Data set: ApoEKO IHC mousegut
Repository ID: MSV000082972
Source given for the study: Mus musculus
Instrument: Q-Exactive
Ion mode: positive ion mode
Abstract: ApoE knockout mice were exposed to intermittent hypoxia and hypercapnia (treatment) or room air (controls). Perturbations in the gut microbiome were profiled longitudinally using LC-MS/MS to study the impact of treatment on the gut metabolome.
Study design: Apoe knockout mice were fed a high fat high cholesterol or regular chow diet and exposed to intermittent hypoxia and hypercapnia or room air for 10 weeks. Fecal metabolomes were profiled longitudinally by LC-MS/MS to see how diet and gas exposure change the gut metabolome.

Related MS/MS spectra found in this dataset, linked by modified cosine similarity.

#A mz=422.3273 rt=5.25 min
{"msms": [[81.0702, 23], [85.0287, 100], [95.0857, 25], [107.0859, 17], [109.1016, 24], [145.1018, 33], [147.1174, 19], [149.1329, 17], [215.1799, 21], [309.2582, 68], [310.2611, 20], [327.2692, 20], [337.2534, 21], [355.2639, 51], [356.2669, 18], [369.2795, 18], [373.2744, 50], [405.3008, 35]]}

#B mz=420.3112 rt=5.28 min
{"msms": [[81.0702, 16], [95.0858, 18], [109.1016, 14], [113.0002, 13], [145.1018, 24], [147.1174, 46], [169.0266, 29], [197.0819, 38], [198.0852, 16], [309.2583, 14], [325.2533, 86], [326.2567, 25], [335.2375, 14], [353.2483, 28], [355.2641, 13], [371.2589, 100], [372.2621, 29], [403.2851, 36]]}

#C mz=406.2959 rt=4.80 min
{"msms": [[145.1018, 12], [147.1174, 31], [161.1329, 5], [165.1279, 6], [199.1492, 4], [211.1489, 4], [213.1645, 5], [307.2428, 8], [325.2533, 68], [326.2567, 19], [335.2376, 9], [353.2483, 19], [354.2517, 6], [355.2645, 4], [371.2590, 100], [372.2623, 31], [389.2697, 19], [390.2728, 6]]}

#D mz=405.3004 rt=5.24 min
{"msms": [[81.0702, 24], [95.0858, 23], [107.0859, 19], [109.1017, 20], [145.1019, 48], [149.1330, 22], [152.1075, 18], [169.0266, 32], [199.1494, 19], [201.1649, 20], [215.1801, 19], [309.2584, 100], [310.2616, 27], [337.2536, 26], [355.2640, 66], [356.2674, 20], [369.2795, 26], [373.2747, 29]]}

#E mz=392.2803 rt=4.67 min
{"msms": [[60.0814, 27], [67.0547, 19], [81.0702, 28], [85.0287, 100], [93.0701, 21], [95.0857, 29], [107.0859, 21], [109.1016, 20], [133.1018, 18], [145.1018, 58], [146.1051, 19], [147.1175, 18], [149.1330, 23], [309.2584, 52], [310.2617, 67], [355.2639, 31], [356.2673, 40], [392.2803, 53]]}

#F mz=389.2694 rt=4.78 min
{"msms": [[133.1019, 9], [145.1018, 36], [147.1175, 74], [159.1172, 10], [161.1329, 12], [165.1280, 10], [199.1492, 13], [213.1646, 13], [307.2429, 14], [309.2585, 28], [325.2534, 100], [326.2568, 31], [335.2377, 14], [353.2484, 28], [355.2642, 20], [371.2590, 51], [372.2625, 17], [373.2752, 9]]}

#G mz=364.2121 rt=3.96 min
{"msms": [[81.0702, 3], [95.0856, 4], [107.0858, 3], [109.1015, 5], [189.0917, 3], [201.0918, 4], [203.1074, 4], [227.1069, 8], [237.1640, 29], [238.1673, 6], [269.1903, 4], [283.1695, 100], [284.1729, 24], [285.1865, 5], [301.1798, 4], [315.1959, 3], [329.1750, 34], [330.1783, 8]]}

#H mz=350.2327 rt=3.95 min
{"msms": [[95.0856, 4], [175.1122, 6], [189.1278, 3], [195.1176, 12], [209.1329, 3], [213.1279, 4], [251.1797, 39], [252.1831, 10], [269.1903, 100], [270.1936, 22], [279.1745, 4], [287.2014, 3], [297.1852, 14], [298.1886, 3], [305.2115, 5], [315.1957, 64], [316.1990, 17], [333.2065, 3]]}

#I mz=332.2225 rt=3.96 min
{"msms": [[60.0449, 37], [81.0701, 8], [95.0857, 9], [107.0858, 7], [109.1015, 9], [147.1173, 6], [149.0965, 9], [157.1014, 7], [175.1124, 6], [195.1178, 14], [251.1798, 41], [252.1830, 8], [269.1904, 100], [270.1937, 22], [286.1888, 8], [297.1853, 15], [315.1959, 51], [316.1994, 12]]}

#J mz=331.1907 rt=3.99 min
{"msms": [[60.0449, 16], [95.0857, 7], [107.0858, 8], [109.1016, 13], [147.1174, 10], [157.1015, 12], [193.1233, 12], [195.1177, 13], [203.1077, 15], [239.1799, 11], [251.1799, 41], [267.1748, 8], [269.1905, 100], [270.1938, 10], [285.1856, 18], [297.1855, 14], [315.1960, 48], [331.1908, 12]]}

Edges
A - D: 17.0269 (+H3N)
A - E: 30.0470 (+C2H6)
A - B: 2.0161 (+H2)
B - C: 14.0153 (+CH2)
B - F: 31.0418 (+CH5N)
C - H: 56.0631 (+C4H8)
H - I: 18.0102 (+H2O)
H - J: 19.0420 (+H5N)
G - H: 13.9794 (+O -H2)

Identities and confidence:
D: Tentative: methyl (3alpha)-3-hydroxy-12-oxocholan-24-oate (C25H40O4, [M+H]+), COC(=O)CCC(C)C1CCC2C3CCC4CC(O)CCC4(C)C3CC(=O)C12C, or a close isomer. Belongs to Lipids and lipid-like molecules > Steroids and steroid derivatives.
A: Composition C25H44NO4+; not identified further. Class: Steroids and steroid derivatives.
E: Composition C23H38NO4+; not identified further.
B: Ion C25H42NO4+, likely [M+NH4]+ of C25H38O4; structure open. Class: Steroids and steroid derivatives.
C: Composition C24H40NO4+; not identified further. Class: Steroids and steroid derivatives. Estimated probability 1.00.
F: Composition C24H37O4+; not identified further. Class: Steroids and steroid derivatives. Possibly an in-source product of C.
H: Composition C20H32NO4+; not identified further. Estimated probability 1.00.
I: Composition C20H30NO3+; not identified further.
J: Composition C20H27O4+; not identified further. Class: Prenol lipids.
G: Ion C20H30NO5+, likely [M+NH4]+ of C20H26O5; structure open. Class: Prenol lipids. Estimated probability 0.97.
